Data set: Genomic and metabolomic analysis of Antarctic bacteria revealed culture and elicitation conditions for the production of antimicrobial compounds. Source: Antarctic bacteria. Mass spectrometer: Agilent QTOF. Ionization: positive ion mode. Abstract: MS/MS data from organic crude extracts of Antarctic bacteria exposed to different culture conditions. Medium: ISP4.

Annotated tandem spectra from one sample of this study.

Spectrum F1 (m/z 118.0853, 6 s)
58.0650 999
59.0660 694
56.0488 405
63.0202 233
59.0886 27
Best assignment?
The ion is C5H12NO2+. Confidence 0.99.
Peak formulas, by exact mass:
- 58.0650: C3H8N+ (loss of C2H4O2)
- 56.0488: C3H6N+ (loss of C2H6O2)

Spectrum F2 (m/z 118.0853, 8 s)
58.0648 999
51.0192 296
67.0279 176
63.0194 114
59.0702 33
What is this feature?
The ion is C5H12NO2+. Confidence 0.97.
Peak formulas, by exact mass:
- 58.0648: C3H8N+ (loss of C2H4O2)

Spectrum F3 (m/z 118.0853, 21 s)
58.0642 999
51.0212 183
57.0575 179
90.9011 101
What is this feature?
The ion is C5H12NO2+. Confidence 0.98.
Peak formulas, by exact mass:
- 58.0642: C3H8N+ (loss of C2H4O2)
- 51.0212: C4H3+ (loss of CH9NO2)

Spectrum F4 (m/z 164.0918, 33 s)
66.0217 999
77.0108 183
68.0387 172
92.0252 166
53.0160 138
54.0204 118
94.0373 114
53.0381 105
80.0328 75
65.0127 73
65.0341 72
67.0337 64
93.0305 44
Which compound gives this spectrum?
Likely formula C7H9N5 ([M+H]+, ion C7H10N5+). Confidence 0.92.
Ranked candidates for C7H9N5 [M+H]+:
- 0.32 6-dimethylaminopurine, CN(C)c1ncnc2nc[nH]c12
- 0.03 N,N-dimethylpurin-4-amine, CN(C)C12N=CN=CC1=NC=N2
- 0.65 not listed
Peak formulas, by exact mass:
- 92.0252: C4H2N3+ (loss of C3H8N2)
- 65.0127: C3HN2+ (loss of C4H9N3)
- 53.0381: C4H5+ (loss of C3H5N5)

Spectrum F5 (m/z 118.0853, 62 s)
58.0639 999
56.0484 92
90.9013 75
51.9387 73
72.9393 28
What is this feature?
The ion is C5H12NO2+. Confidence 0.90.
Peak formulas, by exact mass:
- 58.0639: C3H8N+ (loss of C2H4O2)
- 56.0484: C3H6N+ (loss of C2H6O2)

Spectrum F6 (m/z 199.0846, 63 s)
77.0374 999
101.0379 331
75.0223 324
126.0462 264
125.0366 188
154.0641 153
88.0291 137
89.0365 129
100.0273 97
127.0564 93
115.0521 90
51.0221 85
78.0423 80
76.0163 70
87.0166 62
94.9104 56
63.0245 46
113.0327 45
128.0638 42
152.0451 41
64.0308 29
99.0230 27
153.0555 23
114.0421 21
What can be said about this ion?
Likely formula C12H10N2O ([M+H]+, ion C12H11N2O+). Confidence 0.96.
Peak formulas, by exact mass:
- 154.0641: C11H8N+ (loss of CH3NO)
- 101.0379: C8H5+ (loss of C4H6N2O)
- 77.0374: C6H5+ (loss of C6H6N2O)
- 51.0221: C4H3+ (loss of C8H8N2O)

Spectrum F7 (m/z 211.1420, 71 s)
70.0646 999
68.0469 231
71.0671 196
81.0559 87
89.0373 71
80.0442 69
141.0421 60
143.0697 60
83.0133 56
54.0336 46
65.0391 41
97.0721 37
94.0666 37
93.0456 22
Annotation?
Likely formula C11H18N2O2 ([M+H]+, ion C11H19N2O2+). Likely class: Carboxylic acids and derivatives. Confidence 0.94.
Ranked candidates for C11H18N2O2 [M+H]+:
- 0.49 Cyclo(proline-leucine), CC(C)CC1NC(=O)C2CCCN2C1=O
- 0.51 not listed
Peak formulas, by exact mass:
- 89.0373: C7H5+ (loss of C4H14N2O2)
- 83.0133: C4H3O2+ (loss of C7H16N2)
- 70.0646: C4H8N+ (loss of C7H11NO2)
- 65.0391: C5H5+ (loss of C6H14N2O2)
- 54.0336: C3H4N+ (loss of C8H15NO2)

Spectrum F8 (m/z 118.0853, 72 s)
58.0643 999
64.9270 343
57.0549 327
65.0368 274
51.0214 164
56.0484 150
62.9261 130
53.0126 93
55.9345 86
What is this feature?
The ion is C5H12NO2+. Likely class: Carboxylic acids and derivatives. Confidence 1.00.
Peak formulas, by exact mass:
- 65.0368: C5H5+ (loss of 2 H2O + NH3)
- 58.0643: C3H8N+ (loss of C2H4O2)
- 56.0484: C3H6N+ (loss of C2H6O2)
- 51.0214: C4H3+ (loss of CH9NO2)

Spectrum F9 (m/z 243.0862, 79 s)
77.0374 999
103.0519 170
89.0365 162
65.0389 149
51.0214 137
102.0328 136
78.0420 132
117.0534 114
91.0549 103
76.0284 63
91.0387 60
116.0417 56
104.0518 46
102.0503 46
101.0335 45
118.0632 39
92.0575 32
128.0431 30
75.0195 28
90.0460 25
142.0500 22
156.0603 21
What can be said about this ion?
C12H10N4O2, [M+H]+: lumichrome or an isomer (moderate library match). c1(O)nc(O)c2nc3cc(C)c(C)cc3nc2n1. Belongs to Organoheterocyclic compounds > Pteridines and derivatives.
Peak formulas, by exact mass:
- 118.0632: C8H8N+ (loss of C4H3N3O2)
- 102.0328: C7H4N+ (loss of C5H7N3O2)
- 101.0335: C3H5N2O2+ (loss of C9H6N2)
- 91.0549: C7H7+ (loss of C5H4N4O2)
- 77.0374: C6H5+ (loss of C6H6N4O2)
- 65.0389: C5H5+ (loss of C7H6N4O2)
- 51.0214: C4H3+ (loss of C8H8N4O2)

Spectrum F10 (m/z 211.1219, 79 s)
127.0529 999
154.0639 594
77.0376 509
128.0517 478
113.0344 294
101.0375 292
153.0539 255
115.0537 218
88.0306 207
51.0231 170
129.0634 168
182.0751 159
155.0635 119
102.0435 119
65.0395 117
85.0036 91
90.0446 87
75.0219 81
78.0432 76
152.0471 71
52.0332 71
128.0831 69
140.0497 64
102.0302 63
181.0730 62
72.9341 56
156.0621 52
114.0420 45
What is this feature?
Likely formula C14H14N2 ([M+H]+, ion C14H15N2+). Confidence 0.93.
Ranked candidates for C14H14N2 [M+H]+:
- 0.41 1-propyl-9H-pyrido[3,4-b]indole, CCCc1nccc2c1[nH]c1ccccc12
- 0.59 not listed
Peak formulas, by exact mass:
- 154.0639: C11H8N+ (loss of C3H7N)
- 140.0497: C10H6N+ (loss of C4H9N)
- 127.0529: C10H7+ (loss of C4H8N2)
- 115.0537: C9H7+ (loss of C5H8N2)
- 101.0375: C8H5+ (loss of C6H10N2)
- 77.0376: C6H5+ (loss of C8H10N2)
- 65.0395: C5H5+ (loss of C9H10N2)
- 51.0231: C4H3+ (loss of C10H12N2)

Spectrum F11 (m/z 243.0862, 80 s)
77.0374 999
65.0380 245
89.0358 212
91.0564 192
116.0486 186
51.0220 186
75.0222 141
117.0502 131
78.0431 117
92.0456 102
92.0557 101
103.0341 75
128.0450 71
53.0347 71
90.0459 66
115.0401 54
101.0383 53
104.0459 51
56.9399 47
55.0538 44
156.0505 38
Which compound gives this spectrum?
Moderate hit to lumichrome, Cc1cc2nc3nc(O)nc(O)c3nc2cc1C; C12H10N4O2 as [M+H]+. The formula is firmer than the structure. Compound class: Organoheterocyclic compounds > Pteridines and derivatives.
Peak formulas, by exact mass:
- 128.0450: C4H6N3O2+ (loss of C8H5N)
- 116.0486: C8H6N+ (loss of C4H5N3O2)
- 101.0383: C8H5+ (loss of C4H6N4O2)
- 89.0358: C2H5N2O2+ (loss of C10H6N2)
- 77.0374: C6H5+ (loss of C6H6N4O2)
- 65.0380: C5H5+ (loss of C7H6N4O2)
- 51.0220: C4H3+ (loss of C8H8N4O2)

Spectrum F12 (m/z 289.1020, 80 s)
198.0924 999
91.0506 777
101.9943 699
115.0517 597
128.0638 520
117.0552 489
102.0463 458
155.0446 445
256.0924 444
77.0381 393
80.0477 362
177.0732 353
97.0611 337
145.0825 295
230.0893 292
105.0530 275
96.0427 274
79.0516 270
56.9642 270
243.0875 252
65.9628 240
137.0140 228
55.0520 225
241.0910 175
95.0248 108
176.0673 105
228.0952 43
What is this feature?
No annotation.

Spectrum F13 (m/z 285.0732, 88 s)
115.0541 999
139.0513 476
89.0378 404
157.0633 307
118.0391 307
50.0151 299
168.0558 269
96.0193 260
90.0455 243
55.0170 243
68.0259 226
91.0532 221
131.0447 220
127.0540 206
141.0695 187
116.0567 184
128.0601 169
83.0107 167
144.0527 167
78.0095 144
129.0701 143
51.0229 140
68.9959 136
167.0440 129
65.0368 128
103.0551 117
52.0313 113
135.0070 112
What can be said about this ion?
Likely formula C16H12O5 ([M+H]+, ion C16H13O5+). Confidence 0.96.
Ranked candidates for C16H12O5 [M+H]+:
- 0.26 Glycitein, COc1cc2c(=O)c(-c3ccc(O)cc3)coc2cc1O
- 0.74 not listed
Peak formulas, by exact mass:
- 157.0633: C11H9O+ (loss of C5H4O4)
- 141.0695: C11H9+ (loss of C5H4O5)
- 129.0701: C10H9+ (loss of C6H4O5)
- 127.0540: C10H7+ (loss of C6H6O5)
- 115.0541: C9H7+ (loss of C7H6O5)
- 103.0551: C8H7+ (loss of C8H6O5)
- 91.0532: C7H7+ (loss of C9H6O5)
- 89.0378: C7H5+ (loss of C9H8O5)
- 68.9959: C3HO2+
- 65.0368: C5H5+
- 55.0170: C3H3O+
- 51.0229: C4H3+

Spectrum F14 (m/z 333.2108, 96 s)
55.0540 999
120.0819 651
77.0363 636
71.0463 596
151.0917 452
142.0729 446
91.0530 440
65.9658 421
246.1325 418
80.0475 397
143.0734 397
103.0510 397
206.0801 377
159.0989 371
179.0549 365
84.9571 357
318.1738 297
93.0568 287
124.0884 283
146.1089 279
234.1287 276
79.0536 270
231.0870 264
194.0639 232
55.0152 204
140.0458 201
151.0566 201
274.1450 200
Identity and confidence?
Unknown.

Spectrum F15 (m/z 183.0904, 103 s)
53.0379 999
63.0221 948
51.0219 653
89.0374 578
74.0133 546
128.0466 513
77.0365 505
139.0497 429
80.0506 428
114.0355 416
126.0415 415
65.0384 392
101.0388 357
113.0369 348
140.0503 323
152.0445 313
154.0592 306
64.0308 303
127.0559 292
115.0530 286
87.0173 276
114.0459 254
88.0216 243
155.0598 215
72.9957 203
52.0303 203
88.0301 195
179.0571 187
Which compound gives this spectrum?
Likely formula C12H10N2 ([M+H]+, ion C12H11N2+). Confidence 0.94.
Ranked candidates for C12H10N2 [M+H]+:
- 0.21 5,10-dihydrophenazine, c1ccc2c(c1)Nc1ccccc1N2
- 0.07 9H-carbazol-3-amine, Nc1ccc2[nH]c3ccccc3c2c1
- 0.72 not listed
Peak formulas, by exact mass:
- 155.0598: C10H7N2+ (loss of C2H4)
- 140.0503: C10H6N+ (loss of C2H5N)
- 115.0530: C9H7+ (loss of C3H4N2)
- 113.0369: C9H5+ (loss of C3H6N2)
- 101.0388: C8H5+ (loss of C4H6N2)
- 89.0374: C7H5+ (loss of C5H6N2)
- 80.0506: C5H6N+ (loss of C7H5N)
- 65.0384: C5H5+ (loss of C7H6N2)
- 63.0221: C5H3+ (loss of C7H8N2)
- 53.0379: C4H5+ (loss of C8H6N2)
- 51.0219: C4H3+ (loss of C8H8N2)

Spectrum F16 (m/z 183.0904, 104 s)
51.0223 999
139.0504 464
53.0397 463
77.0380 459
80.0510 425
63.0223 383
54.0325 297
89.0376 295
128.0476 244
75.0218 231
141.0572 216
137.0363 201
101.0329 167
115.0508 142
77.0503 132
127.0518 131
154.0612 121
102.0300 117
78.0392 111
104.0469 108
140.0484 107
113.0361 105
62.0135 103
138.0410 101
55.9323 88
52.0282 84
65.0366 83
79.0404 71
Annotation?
Likely formula C12H10N2 ([M+H]+, ion C12H11N2+). Confidence 0.94.
Ranked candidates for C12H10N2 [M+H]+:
- 0.25 5,10-dihydrophenazine, c1ccc2c(c1)Nc1ccccc1N2
- 0.04 4-N-phenylcyclohexa-2,5-diene-1,4-diimine, N=C1C=CC(=Nc2ccccc2)C=C1
- 0.04 9H-carbazol-3-amine, Nc1ccc2[nH]c3ccccc3c2c1
- 0.67 not listed
Peak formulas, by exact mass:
- 140.0484: C10H6N+ (loss of C2H5N)
- 128.0476: C9H6N+ (loss of C3H5N)
- 89.0376: C7H5+ (loss of C5H6N2)
- 77.0380: C6H5+ (loss of C6H6N2)
- 63.0223: C5H3+ (loss of C7H8N2)
- 54.0325: C3H4N+ (loss of C9H7N)
- 53.0397: C4H5+ (loss of C8H6N2)
- 51.0223: C4H3+ (loss of C8H8N2)

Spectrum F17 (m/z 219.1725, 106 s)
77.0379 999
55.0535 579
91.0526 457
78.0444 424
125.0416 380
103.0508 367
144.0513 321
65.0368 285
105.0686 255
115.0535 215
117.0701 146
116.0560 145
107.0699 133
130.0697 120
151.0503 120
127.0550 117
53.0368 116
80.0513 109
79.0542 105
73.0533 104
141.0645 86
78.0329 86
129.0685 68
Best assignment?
The ion is C15H23O+. Confidence 0.99.
Peak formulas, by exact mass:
- 117.0701: C9H9+ (loss of C6H14O)
- 115.0535: C9H7+ (loss of C6H16O)
- 105.0686: C8H9+ (loss of C7H14O)
- 91.0526: C7H7+ (loss of C8H16O)
- 79.0542: C6H7+ (loss of C9H16O)
- 77.0379: C6H5+ (loss of C9H18O)
- 65.0368: C5H5+ (loss of C10H18O)
- 55.0535: C4H7+ (loss of C11H16O)
- 53.0368: C4H5+ (loss of C11H18O)

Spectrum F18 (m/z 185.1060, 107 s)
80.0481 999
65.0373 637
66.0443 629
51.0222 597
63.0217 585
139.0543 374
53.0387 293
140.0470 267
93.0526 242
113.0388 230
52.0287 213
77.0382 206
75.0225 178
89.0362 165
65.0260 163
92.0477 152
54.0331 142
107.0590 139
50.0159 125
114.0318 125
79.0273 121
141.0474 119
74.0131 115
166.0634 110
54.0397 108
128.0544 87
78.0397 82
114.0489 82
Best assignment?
Likely formula C12H12N2 ([M+H]+, ion C12H13N2+). Confidence 0.97.
Peak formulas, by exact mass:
- 139.0543: C11H7+ (loss of CH6N2)
- 113.0388: C9H5+ (loss of C3H8N2)
- 107.0590: C6H7N2+ (loss of C6H6)
- 92.0477: C6H6N+ (loss of C6H7N)
- 80.0481: C5H6N+ (loss of C7H7N)
- 79.0273: C4H3N2+ (loss of C8H10)
- 77.0382: C6H5+ (loss of C6H8N2)
- 65.0373: C5H5+ (loss of C7H8N2)
- 63.0217: C5H3+ (loss of C7H10N2)
- 54.0331: C3H4N+ (loss of C9H9N)
- 53.0387: C4H5+ (loss of C8H8N2)
- 51.0222: C4H3+ (loss of C8H10N2)

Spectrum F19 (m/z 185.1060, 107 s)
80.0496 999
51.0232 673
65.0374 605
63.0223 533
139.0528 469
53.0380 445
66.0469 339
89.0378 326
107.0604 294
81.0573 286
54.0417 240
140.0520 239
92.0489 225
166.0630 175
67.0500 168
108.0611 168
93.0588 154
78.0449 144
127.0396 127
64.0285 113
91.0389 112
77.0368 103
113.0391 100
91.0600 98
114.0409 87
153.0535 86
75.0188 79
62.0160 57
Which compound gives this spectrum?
Likely formula C12H12N2 ([M+H]+, ion C12H13N2+). Confidence 0.98.
Peak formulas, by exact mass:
- 139.0528: C11H7+ (loss of CH6N2)
- 113.0391: C9H5+ (loss of C3H8N2)
- 107.0604: C6H7N2+ (loss of C6H6)
- 92.0489: C6H6N+ (loss of C6H7N)
- 89.0378: C7H5+ (loss of C5H8N2)
- 80.0496: C5H6N+ (loss of C7H7N)
- 77.0368: C6H5+ (loss of C6H8N2)
- 65.0374: C5H5+ (loss of C7H8N2)
- 63.0223: C5H3+ (loss of C7H10N2)
- 53.0380: C4H5+ (loss of C8H8N2)
- 51.0232: C4H3+ (loss of C8H10N2)

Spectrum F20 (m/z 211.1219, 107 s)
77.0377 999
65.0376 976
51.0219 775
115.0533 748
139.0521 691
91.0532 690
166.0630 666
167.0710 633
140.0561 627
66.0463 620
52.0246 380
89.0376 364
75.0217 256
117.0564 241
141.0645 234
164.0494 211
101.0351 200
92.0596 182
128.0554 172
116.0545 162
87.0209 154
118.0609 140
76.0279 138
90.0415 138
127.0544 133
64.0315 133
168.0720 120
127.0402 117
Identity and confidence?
Likely formula C14H14N2 ([M+H]+, ion C14H15N2+). Confidence 0.86.
Ranked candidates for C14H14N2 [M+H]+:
- 0.07 N,N-diphenylaziridin-1-amine, c1ccc(N(c2ccccc2)N2CC2)cc1
- 0.05 2-ethenyl-1,1-diphenylhydrazine, C=CNN(c1ccccc1)c1ccccc1
- 0.88 not listed
Peak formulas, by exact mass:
- 166.0630: C12H8N+ (loss of C2H7N)
- 127.0544: C10H7+ (loss of C4H8N2)
- 115.0533: C9H7+ (loss of C5H8N2)
- 91.0532: C7H7+ (loss of C7H8N2)
- 89.0376: C7H5+ (loss of C7H10N2)
- 77.0377: C6H5+ (loss of C8H10N2)
- 65.0376: C5H5+ (loss of C9H10N2)
- 51.0219: C4H3+ (loss of C10H12N2)

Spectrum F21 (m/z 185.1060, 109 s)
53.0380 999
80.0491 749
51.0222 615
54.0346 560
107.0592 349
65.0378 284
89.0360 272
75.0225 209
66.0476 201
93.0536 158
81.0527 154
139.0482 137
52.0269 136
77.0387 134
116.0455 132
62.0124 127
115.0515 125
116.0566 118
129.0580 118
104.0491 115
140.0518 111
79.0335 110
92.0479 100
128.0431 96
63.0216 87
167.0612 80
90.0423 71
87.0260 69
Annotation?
Likely formula C12H12N2 ([M+H]+, ion C12H13N2+). Confidence 0.97.
Ranked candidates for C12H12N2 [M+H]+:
- 0.20 N-Phenyl-1,4-benzenediamine, Nc1ccc(Nc2ccccc2)cc1
- 0.04 2-N-phenylbenzene-1,2-diamine, Nc1ccccc1Nc1ccccc1
- 0.76 not listed
Peak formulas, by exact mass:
- 107.0592: C6H7N2+ (loss of C6H6)
- 104.0491: C7H6N+ (loss of C5H7N)
- 92.0479: C6H6N+ (loss of C6H7N)
- 80.0491: C5H6N+ (loss of C7H7N)
- 77.0387: C6H5+ (loss of C6H8N2)
- 65.0378: C5H5+ (loss of C7H8N2)
- 63.0216: C5H3+ (loss of C7H10N2)
- 54.0346: C3H4N+ (loss of C9H9N)
- 53.0380: C4H5+ (loss of C8H8N2)
- 51.0222: C4H3+ (loss of C8H10N2)

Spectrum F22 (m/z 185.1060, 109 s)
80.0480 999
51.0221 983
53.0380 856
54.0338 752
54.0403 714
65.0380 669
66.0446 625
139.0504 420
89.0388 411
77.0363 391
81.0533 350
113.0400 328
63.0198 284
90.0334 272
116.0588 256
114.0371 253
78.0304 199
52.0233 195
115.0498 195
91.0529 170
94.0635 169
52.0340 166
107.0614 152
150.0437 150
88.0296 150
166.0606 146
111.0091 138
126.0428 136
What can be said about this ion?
Likely formula C12H12N2 ([M+H]+, ion C12H13N2+). Confidence 0.96.
Peak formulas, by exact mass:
- 107.0614: C6H7N2+ (loss of C6H6)
- 94.0635: C6H8N+ (loss of C6H5N)
- 91.0529: C7H7+ (loss of C5H6N2)
- 90.0334: C6H4N+ (loss of C6H9N)
- 89.0388: C7H5+ (loss of C5H8N2)
- 80.0480: C5H6N+ (loss of C7H7N)
- 65.0380: C5H5+ (loss of C7H8N2)
- 54.0338: C3H4N+ (loss of C9H9N)
- 53.0380: C4H5+ (loss of C8H8N2)
- 51.0221: C4H3+ (loss of C8H10N2)
